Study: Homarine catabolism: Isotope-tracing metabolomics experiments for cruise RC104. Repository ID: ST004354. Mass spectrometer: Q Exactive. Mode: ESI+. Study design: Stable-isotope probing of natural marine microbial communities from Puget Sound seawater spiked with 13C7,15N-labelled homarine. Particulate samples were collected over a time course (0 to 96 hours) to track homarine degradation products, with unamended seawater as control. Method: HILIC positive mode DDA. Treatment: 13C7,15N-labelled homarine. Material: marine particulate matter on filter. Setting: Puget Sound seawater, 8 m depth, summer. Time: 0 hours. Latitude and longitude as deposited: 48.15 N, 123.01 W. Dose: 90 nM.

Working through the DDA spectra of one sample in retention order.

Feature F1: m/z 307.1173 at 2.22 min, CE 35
55.0550 56 C4H7+
73.0654 21
189.0546 29
215.8767 25
217.0494 999 C12H9O4+ (C4H10O2 lost)
289.1067 357
307.1171 328 precursor
Call: Ion C16H19O6+, likely [M+H]+ of C16H18O6; structure open.

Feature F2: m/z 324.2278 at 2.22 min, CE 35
69.0705 27
79.0547 31
82.0657 22
83.0497 20
96.0811 28
97.0652 33
98.0605 106 C5H8NO+
99.0444 22
110.0604 119 C6H8NO+
114.0916 482 C6H12NO+
124.1121 30
131.1180 136 C6H15N2O+
151.1231 21
152.1070 877 C9H14NO+
166.1229 47 C10H16NO+
176.1070 251 C11H14NO+
193.1339 68 C11H17N2O+
194.1176 999 C11H16NO2+
289.1276 30
306.2182 22
307.2010 75
324.2280 985 precursor
Call: Ion C17H30N3O3+, likely [M+H]+ of C17H29N3O3; structure open.

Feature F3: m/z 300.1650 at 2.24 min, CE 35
62.0607 21
73.0290 42 C3H5O2+
76.0399 25
87.0446 70 C4H7O2+
89.0602 496 C4H9O2+
99.0444 48 C5H7O2+
114.0916 999
131.1180 53
133.0496 381 C5H9O4+
133.0860 239 C6H13O3+
170.1178 33
177.1124 90 C8H17O4+
195.1226 134 C8H19O5+
226.1909 23
227.1751 82
228.1593 22
247.1171 29
283.1383 149
283.1748 302
283.2019 39
Call: The ion is C11H26NO8+.

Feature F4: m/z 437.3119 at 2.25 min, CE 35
69.0705 33 C5H9+
71.0862 13
79.0548 26 C6H7+
96.0813 47 C6H10N+
97.0654 18
98.0605 70 C5H8NO+
110.0604 62 C6H8NO+
113.1076 28 C6H13N2+
114.0916 619 C6H12NO+
124.1125 15
131.0855 22
131.1180 85 C6H15N2O+
134.0965 13
151.1229 22
152.1070 583 C9H14NO+
166.1227 46 C10H16NO+
176.1071 170 C11H14NO+
193.1337 73 C11H17N2O+
194.1176 576 C11H16NO2+
209.1648 15
226.1914 67 C12H24N3O+
227.1754 205 C12H23N2O2+
228.1593 86 C12H22NO3+
244.2017 75 C12H26N3O2+
306.2174 41
307.2009 57
419.3023 44 C23H39N4O3+ (H2O lost)
420.2845 69
437.3122 999 precursor
Call: Ion C23H41N4O4+, likely [M+H]+ of C23H40N4O4; structure open.

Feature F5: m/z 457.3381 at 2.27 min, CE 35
69.0707 37
96.0813 124 C6H10N+
113.1077 34
114.0917 999 C6H12NO+
131.1181 90 C6H15N2O+
209.1649 60 C12H21N2O+
210.1490 21
219.2047 34
226.1915 43 C12H24N3O+
227.1753 270 C12H23N2O2+
228.1595 108 C12H22NO3+
244.2021 112 C12H26N3O2+
309.2176 21
327.2278 72 C17H31N2O4+
339.2753 32
340.2595 81 C18H34N3O3+
341.2436 21
357.2860 351 C18H37N4O3+
439.3280 478 C23H43N4O4+ (H2O lost)
440.3118 120 C23H42N3O5+ (NH3 lost)
457.3386 390 precursor
Call: Ion C23H45N4O5+, likely [M+H]+ of C23H44N4O5; structure open.

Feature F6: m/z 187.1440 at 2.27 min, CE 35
67.0549 20
88.0220 33
114.0916 999 C6H12NO+ (C3H7NO lost)
128.9536 72
131.1179 28
170.1175 65 C9H16NO2+ (NH3 lost)
187.1434 45 precursor
Call: Ion C9H19N2O2+, likely [M+H]+ of C9H18N2O2; structure open.
Possible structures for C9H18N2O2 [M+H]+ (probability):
N-(4-acetamidobutyl)propanamide, CCC(=O)NCCCCNC(C)=O (in silico) 12%
none of these 88%

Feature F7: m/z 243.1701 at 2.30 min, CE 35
67.0550 84 C5H7+
85.0653 39
95.0496 30
114.0916 999 C6H12NO+
131.1180 54 C6H15N2O+
151.0754 26
197.0809 29
198.1488 36
208.1331 45 C12H18NO2+ (H2O + NH3 lost)
225.1595 67 C12H21N2O2+ (H2O lost)
226.1436 59 C12H20NO3+ (NH3 lost)
226.1799 26
243.1704 169 precursor
Call: The ion is C12H23N2O3+.

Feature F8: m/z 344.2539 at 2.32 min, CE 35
69.0706 33
79.0549 22
89.0602 37
96.0813 65 C6H10N+
114.0916 999 C6H12NO+
131.1180 151 C6H15N2O+
133.0858 21
214.1440 31
227.1753 237 C12H23N2O2+
228.1593 58 C12H22NO3+
241.2355 55
244.2020 458 C12H26N3O2+
326.2439 392 C17H32N3O3+ (H2O lost)
327.2020 28
327.2276 170
344.2545 254 precursor
Call: Ion C17H34N3O4+, likely [M+H]+ of C17H33N3O4; structure open.

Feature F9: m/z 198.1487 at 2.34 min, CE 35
55.0550 41 C4H7+
57.0343 35 C3H5O+
57.0706 46 C4H9+
67.0550 95 C5H7+
69.0706 395 C5H9+
71.0862 34 C5H11+
72.0815 33 C4H10N+
79.0549 100 C6H7+
81.0705 145 C6H9+
83.0497 49 C5H7O+
83.0862 104 C6H11+
85.0653 33 C5H9O+
86.0606 80 C4H8NO+
93.0704 146 C7H9+
95.0861 104 C7H11+
96.0812 31 C6H10N+
97.0653 167 C6H9O+
100.0761 104 C5H10NO+ (C6H10O lost)
107.0860 167 C8H11+ (C3H9NO2 lost)
109.1017 69 C8H13+ (C3H7NO2 lost)
111.0808 69 C7H11O+ (C4H9NO lost)
111.1171 92 C8H15+ (C3H5NO2 lost)
114.0917 145 C6H12NO+ (C5H8O lost)
121.1012 47 C9H13+ (C2H7NO2 lost)
128.1434 38 C8H18N+ (C3H2O2 lost)
135.1169 508 C10H15+ (CH5NO2 lost)
145.1011 64 C11H13+ (2 H2O + NH3 lost)
152.1434 407 C10H18N+ (CH2O2 lost)
153.1274 275 C10H17O+ (CH3NO lost)
163.1119 82 C11H15O+ (H2O + NH3 lost)
170.1540 165 C10H20NO+ (CO lost)
180.1020 33
180.1384 31 C11H18NO+ (H2O lost)
181.0261 39
181.1222 32 C11H17O2+ (NH3 lost)
198.1489 999 precursor
Call: The ion is C11H20NO2+.
Possible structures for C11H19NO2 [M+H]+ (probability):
azacyclododecane-2,12-dione, O=C1CCCCCCCCCC(=O)N1 11%
none of these 89%

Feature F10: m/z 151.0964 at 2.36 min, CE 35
89.0602 999 C4H9O2+ (C2H6O2 lost)
107.0706 63 C4H11O3+ (C2H4O lost)
108.0811 83
130.0862 23
133.0860 25
134.0601 27
151.0968 43 precursor
Call: The ion is C6H15O4+.

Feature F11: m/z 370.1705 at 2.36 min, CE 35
69.0342 20
73.0291 506 C3H5O2+
89.0603 68 C4H9O2+
113.0236 39
114.0917 41
133.0860 30
139.0390 36
141.0547 33
157.0496 64 C7H9O4+
185.0445 999 C8H9O5+
247.0811 26
289.1278 62
317.1233 22
335.1335 431
Call: Ion C14H28NO10+, likely [M+NH4]+ of C14H24O10; structure open.

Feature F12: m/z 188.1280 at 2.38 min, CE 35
57.0707 82 C4H9+
85.0654 87 C5H9O+
86.0606 999 C4H8NO+
87.0446 73 C4H7O2+
104.0710 168 C4H10NO2+ (C5H8O lost)
114.0917 28
170.1176 22
188.1281 37 precursor
Call: Ion C9H18NO3+, likely [M+H]+ of C9H17NO3; structure open.

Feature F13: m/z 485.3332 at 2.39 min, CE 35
69.0706 37
96.0813 84 C6H10N+
114.0916 999 C6H12NO+
131.1180 65 C6H15N2O+
209.1649 60 C12H21N2O+
226.1912 31
227.1753 257 C12H23N2O2+
228.1593 197 C12H22NO3+
244.2020 57 C12H26N3O2+
340.2593 213
341.2431 94
357.2859 21
467.3227 170 C24H43N4O5+ (H2O lost)
468.3054 38
485.3328 476 precursor
Call: Ion C24H45N4O6+, likely [M+H]+ of C24H44N4O6; structure open.

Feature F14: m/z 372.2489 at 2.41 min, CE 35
69.0706 37
96.0813 49 C6H10N+
114.0917 999 C6H12NO+
131.1181 68 C6H15N2O+
227.1753 456 C12H23N2O2+
228.1595 180 C12H22NO3+
244.2021 31
354.2387 212 C18H32N3O4+ (H2O lost)
355.2223 49
372.2489 310 precursor
Call: Tentative composition C18H34N3O5+.

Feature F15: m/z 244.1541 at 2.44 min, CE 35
67.0550 79 C5H7+
85.0654 32
114.0916 999 C6H12NO+
115.0949 47
132.1019 36
198.1489 25
226.1437 44 C12H20NO3+ (H2O lost)
227.1750 24
244.1545 104 precursor
Call: The ion is C12H22NO4+.

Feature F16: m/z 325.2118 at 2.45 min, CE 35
69.0707 44 C5H9+
84.0814 30
89.0600 21
96.0813 26
97.0653 34
98.0606 92 C5H8NO+
99.0445 36
110.0603 94 C6H8NO+
114.0917 397 C6H12NO+
115.0952 31
124.1123 21
132.1023 70 C6H14NO2+
151.1232 28
152.1070 782 C9H14NO+
153.1106 53
157.0497 68 C7H9O4+
166.1227 42 C10H16NO+
176.1071 206 C11H14NO+
193.1337 89 C11H17N2O+
194.1176 999 C11H16NO2+
195.1211 62
217.2387 50
217.2513 46
301.9983 26
307.2014 113
325.2121 541 precursor
Call: Ion C17H29N2O4+, likely [M+H]+ of C17H28N2O4; structure open.
Possible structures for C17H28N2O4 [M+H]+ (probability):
C#CCCC(=O)NCCCCCC(=O)NCCCCCC(=O)O (in silico) 10%
none of these 90%

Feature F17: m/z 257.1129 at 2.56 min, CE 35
57.0707 27 C4H9+
59.0224 18
62.9825 32
64.0550 22
71.0499 30 C4H7O+
71.0610 31 C3H7N2+
81.0706 21
87.0446 47 C4H7O2+
95.0609 81 C5H7N2+
96.0688 44
100.0764 20
109.0764 21
111.0556 95 C5H7N2O+
123.0555 22
123.0919 58 C7H11N2+
133.0763 93 C8H9N2+
134.0839 57 C8H10N2+•
138.0787 50
151.0869 180 C8H11N2O+
161.0708 61 C9H9N2O+ (C2H8O4 lost)
162.0786 33
165.0201 20
169.0972 542 C8H13N2O2+ (C3H4O3 lost)
171.0766 373 C7H11N2O3+ (C4H6O2 lost)
178.0735 46
179.0814 23 C9H11N2O2+ (C2H6O3 lost)
190.0739 53
195.0772 35 C9H11N2O3+ (C2H6O2 lost)
197.0923 56 C9H13N2O3+ (C2H4O2 lost)
207.0763 66 C10H11N2O3+ (CH6O2 lost)
225.0870 457 C10H13N2O4+ (CH4O lost)
226.7579 22
249.0316 18
257.1134 999 precursor
Call: The ion is C11H17N2O5+.

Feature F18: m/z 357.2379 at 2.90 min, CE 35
67.0550 41 C5H7+
69.0706 20
95.0497 44 C6H7O+
96.0813 71 C6H10N+
97.0654 22
113.1077 25
114.0917 999 C6H12NO+
115.0951 48
132.1023 43 C6H14NO2+
208.1334 180 C12H18NO2+
227.1757 28
228.1592 93 C12H22NO3+
245.1858 21
321.2183 22
339.2281 217 C18H31N2O4+ (H2O lost)
339.2482 46
357.2375 81 precursor
Call: Ion C18H33N2O5+, likely [M+H]+ of C18H32N2O5; structure open. Likely class: Fatty Acyls.
